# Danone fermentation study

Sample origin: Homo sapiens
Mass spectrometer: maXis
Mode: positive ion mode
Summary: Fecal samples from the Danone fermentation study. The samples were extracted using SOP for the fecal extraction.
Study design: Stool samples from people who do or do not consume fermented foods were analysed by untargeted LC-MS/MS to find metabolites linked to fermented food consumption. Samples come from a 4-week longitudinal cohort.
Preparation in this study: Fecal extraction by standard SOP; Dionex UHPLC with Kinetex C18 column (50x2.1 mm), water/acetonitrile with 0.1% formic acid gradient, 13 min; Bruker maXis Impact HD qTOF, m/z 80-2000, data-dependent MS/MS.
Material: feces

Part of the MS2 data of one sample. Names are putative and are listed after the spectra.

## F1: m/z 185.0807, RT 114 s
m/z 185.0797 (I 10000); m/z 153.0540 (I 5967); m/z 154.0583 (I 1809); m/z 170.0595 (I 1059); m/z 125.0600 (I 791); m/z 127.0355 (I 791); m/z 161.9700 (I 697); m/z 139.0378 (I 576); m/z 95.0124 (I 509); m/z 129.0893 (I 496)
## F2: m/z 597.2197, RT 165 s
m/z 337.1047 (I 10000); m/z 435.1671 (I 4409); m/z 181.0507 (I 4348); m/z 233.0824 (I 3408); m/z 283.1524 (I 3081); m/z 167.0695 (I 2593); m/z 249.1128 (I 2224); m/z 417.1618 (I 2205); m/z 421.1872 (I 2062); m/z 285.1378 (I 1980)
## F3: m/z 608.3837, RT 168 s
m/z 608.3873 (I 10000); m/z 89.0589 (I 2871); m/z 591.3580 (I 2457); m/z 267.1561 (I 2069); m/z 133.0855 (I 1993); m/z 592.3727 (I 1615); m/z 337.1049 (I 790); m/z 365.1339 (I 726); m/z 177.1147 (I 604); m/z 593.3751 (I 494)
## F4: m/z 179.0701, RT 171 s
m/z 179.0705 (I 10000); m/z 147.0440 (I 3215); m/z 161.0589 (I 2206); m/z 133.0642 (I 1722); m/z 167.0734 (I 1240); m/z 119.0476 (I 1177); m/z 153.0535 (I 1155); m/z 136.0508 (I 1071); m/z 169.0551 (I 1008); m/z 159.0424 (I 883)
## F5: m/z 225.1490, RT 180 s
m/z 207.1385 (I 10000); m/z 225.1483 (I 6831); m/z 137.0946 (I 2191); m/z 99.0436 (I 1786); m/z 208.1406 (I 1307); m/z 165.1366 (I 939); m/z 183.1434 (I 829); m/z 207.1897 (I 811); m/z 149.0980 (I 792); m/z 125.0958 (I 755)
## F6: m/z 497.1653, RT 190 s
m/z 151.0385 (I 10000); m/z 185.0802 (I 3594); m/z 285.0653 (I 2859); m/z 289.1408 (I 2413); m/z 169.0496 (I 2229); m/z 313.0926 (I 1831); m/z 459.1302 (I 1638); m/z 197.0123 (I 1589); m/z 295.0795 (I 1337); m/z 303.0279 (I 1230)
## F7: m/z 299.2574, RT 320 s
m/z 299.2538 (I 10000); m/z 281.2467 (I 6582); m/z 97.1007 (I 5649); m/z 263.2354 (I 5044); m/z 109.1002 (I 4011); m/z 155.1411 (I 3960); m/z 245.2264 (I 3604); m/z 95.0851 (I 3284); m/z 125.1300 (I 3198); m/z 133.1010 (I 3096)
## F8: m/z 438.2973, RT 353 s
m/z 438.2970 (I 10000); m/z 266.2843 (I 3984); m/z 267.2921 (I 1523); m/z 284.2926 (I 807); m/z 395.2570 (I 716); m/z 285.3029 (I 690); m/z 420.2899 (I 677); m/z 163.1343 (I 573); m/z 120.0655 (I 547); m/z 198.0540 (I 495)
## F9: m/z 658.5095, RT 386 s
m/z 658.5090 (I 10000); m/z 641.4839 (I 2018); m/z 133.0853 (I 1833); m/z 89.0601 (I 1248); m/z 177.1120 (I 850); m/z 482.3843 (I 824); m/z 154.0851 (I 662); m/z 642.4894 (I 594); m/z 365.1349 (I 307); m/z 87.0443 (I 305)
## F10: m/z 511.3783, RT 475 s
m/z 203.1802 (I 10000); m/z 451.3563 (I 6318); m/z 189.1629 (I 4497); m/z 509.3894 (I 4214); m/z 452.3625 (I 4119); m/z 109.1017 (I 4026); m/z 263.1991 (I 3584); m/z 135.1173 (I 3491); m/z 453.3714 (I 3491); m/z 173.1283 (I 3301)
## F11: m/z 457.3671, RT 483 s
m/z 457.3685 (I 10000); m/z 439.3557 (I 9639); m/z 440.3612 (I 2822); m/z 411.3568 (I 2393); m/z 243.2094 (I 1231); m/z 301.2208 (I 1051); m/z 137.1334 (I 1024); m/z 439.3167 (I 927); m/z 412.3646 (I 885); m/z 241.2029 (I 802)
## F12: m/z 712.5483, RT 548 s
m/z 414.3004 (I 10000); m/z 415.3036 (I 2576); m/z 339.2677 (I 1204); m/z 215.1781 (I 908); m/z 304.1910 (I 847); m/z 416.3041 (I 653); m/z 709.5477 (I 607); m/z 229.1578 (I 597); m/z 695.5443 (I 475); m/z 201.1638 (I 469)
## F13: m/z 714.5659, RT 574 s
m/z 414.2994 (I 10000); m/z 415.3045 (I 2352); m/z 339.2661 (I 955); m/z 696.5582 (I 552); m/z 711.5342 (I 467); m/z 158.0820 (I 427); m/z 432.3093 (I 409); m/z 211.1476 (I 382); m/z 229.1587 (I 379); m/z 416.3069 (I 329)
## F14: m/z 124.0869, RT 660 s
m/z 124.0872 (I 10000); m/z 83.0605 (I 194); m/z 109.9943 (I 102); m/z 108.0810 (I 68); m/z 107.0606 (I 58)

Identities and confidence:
F1 (185.0807): Ion C9H13O4+, likely [M+H]+ of C9H12O4; structure open. Likely class: Phenols.
Ranked candidates for C9H12O4 [M+H]+: 3,4,5-Trimethoxyphenol, COc1cc(O)cc(OC)c1OC, p=0.25 | 2,4,5-trimethoxyphenol, COc1cc(OC)c(OC)cc1O, p=0.11 | 2,3,5-trimethoxyphenol, COc1cc(O)c(OC)c(OC)c1, p=0.07 | 2,4,6-Trimethoxyphenol, COc1cc(OC)c(O)c(OC)c1, p=0.05 | other, p=0.52
Peaks: m/z 95.0124 C5H3O2+ (C4H10O2 lost) | m/z 125.0600 C7H9O2+ (C2H4O2 lost) | m/z 139.0378 C7H7O3+ (C2H6O lost) | m/z 153.0540 C8H9O3+ (CH4O lost) | m/z 185.0797 C9H13O4+ precursor
F2 (597.2197): C32H32F3N2O6+ fits the precursor and fragments; [M+H]+ of C32H31F3N2O6. Structure not assigned.
Peaks: m/z 167.0695 C9H11O3+ | m/z 181.0507 C6H10FO5+ | m/z 421.1872 C26H24F3N2+ | m/z 435.1671 C26H22F3N2O+
F3 (608.3837): The ion is C26H58NO14+.
Peaks: m/z 89.0589 C4H9O2+ | m/z 133.0855 C6H13O3+ | m/z 177.1147 C11H15NO+• | m/z 591.3580 C26H55O14+ (NH3 lost) | m/z 608.3873 C26H58NO14+ precursor
F4 (179.0701): Ion C10H11O3+, likely [M+H]+ of C10H10O3; structure open.
Ranked candidates for C10H10O3 [M+H]+: 3-(3-hydroxy-4-methoxyphenyl)prop-2-enal, COc1ccc(C=CC=O)cc1O, p=0.13 | 3-(2-hydroxy-3-methoxyphenyl)prop-2-enal, COc1cccc(C=CC=O)c1O, p=0.09 | 5-methoxy-2-methylidene-3H-1-benzofuran-3-ol, C=C1Oc2ccc(OC)cc2C1O, p=0.07 | Coniferyl aldehyde, COc1cc(C=CC=O)ccc1O, p=0.04 | other, p=0.67
Peaks: m/z 133.0642 C9H9O+ (CH2O2 lost) | m/z 136.0508 C8H8O2+• | m/z 147.0440 C9H7O2+ (CH4O lost) | m/z 153.0535 C8H9O3+ (C2H2 lost) | m/z 161.0589 C10H9O2+ (H2O lost) | m/z 179.0705 C10H11O3+ precursor
F5 (225.1490): The ion is C13H21O3+.
Peaks: m/z 99.0436 C5H7O2+ | m/z 125.0958 C8H13O+ | m/z 207.1385 C13H19O2+ (H2O lost) | m/z 225.1483 C13H21O3+ precursor
F6 (497.1653): Ion C23H29O12+, likely [M+H]+ of C23H28O12; structure open.
Ranked candidates for C23H28O12 [M+H]+: COc1cc(C(=O)OCC2OC(Oc3cc(OC)c(OC)c(OC)c3)C(O)C(O)C2O)ccc1O, p=0.45 | other, p=0.55
Peaks: m/z 151.0385 C8H7O3+ | m/z 169.0496 C8H9O4+ | m/z 185.0802 C9H13O4+ | m/z 295.0795 C14H15O7+ | m/z 313.0926 C14H17O8+
F7 (299.2574): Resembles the [M+H]+ spectrum of FA 18:2 (m/z 281.2475); the precursor differs by +H2O. That gives C18H35O3+. The link is tentative.
Peaks: m/z 95.0851 C7H11+ | m/z 97.1007 C7H13+ | m/z 109.1002 C8H13+ | m/z 133.1010 C10H13+ | m/z 245.2264 C18H29+ (3 H2O lost) | m/z 263.2354 C18H31O+ (2 H2O lost) | m/z 281.2467 C18H33O2+ (H2O lost) | m/z 299.2538 C18H35O3+ precursor
F8 (438.2973): The ion is C21H45NO6P+.
Peaks: m/z 120.0655 C4H10NO3+ | m/z 163.1343 C11H17N+• | m/z 266.2843 C18H36N+ | m/z 284.2926 C18H38NO+ | m/z 395.2570 C19H40O6P+ (C2H5N lost) | m/z 438.2970 C21H45NO6P+ precursor
F9 (658.5095): The ion is C33H72NO11+. Likely class: Organooxygen compounds.
Peaks: m/z 87.0443 C4H7O2+ | m/z 89.0601 C4H9O2+ | m/z 133.0853 C6H13O3+ | m/z 154.0851 C8H12NO2+ | m/z 177.1120 C8H17O4+ | m/z 641.4839 C33H69O11+ (NH3 lost) | m/z 658.5090 C33H72NO11+ precursor
F10 (511.3783): The ion is C33H51O4+. Likely class: Prenol lipids.
Peaks: m/z 109.1017 C8H13+ | m/z 135.1173 C10H15+ | m/z 189.1629 C14H21+ | m/z 203.1802 C15H23+ | m/z 263.1991 C17H27O2+ | m/z 451.3563 C31H47O2+ (C2H4O2 lost) | m/z 452.3625 C31H48O2+• | m/z 453.3714 C31H49O2+ (C2H2O2 lost)
F11 (457.3671): The ion is C30H49O3+. Likely class: Prenol lipids.
Ranked candidates for C30H48O3 [M+H]+: Katonic acid, CC1(C(=O)O)CCC2(C)CCC3(C)C(=CCC4C5(C)CCC(O)C(C)(C)C5CCC43C)C2C1, p=0.10 | Polpunonic acid, CC1C(=O)CCC2C1(C)CCC1C2(C)CCC2(C)C3CC(C)(C(=O)O)CCC3(C)CCC12C, p=0.04 | other, p=0.86
Peaks: m/z 243.2094 C18H27+ | m/z 439.3557 C30H47O2+ (H2O lost) | m/z 457.3685 C30H49O3+ precursor
F12 (712.5483): Ion C44H74NO6+, likely [M+H]+ of C44H73NO6; structure open. Likely class: Steroids and steroid derivatives.
Ranked candidates for C44H73NO6 [M+H]+: CCCCCC=CCC=CCCCCCCCC(=O)OC1CCC2(C)C(CCC3C2CC(O)C2(C)C(C(C)CCC(=O)NCC(=O)O)CCC32)C1, p=0.48 | other, p=0.52
Peaks: m/z 201.1638 C15H21+ | m/z 215.1781 C16H23+ | m/z 229.1578 C16H21O+ | m/z 304.1910 C18H26NO3+ | m/z 339.2677 C24H35O+ | m/z 414.3004 C26H40NO3+
F13 (714.5659): Ion C44H76NO6+, likely [M+H]+ of C44H75NO6; structure open. Likely class: Steroids and steroid derivatives.
Ranked candidates for C44H75NO6 [M+H]+: CCCCCCCCC=CCCCCCCCC(=O)OC1CCC2(C)C(CCC3C2CC(O)C2(C)C(C(C)CCC(=O)NCC(=O)O)CCC32)C1 (in silico), p=0.10 | CCCCCCCCC=CCCCCCCCC(=O)OC1CC2C(CCC3CC(O)CCC32C)C2CCC(C(C)CCC(=O)NCC(=O)O)C12C (in silico), p=0.03 | other, p=0.87
Peaks: m/z 339.2661 C24H35O+ | m/z 414.2994 C26H40NO3+ | m/z 432.3093 C26H42NO4+ | m/z 696.5582 C44H74NO5+ (H2O lost)
F14 (124.0869): The ion is C6H10N3+.
Peaks: m/z 83.0605 C4H7N2+ (C2H3N lost) | m/z 107.0606 C6H7N2+ (NH3 lost) | m/z 124.0872 C6H10N3+ precursor
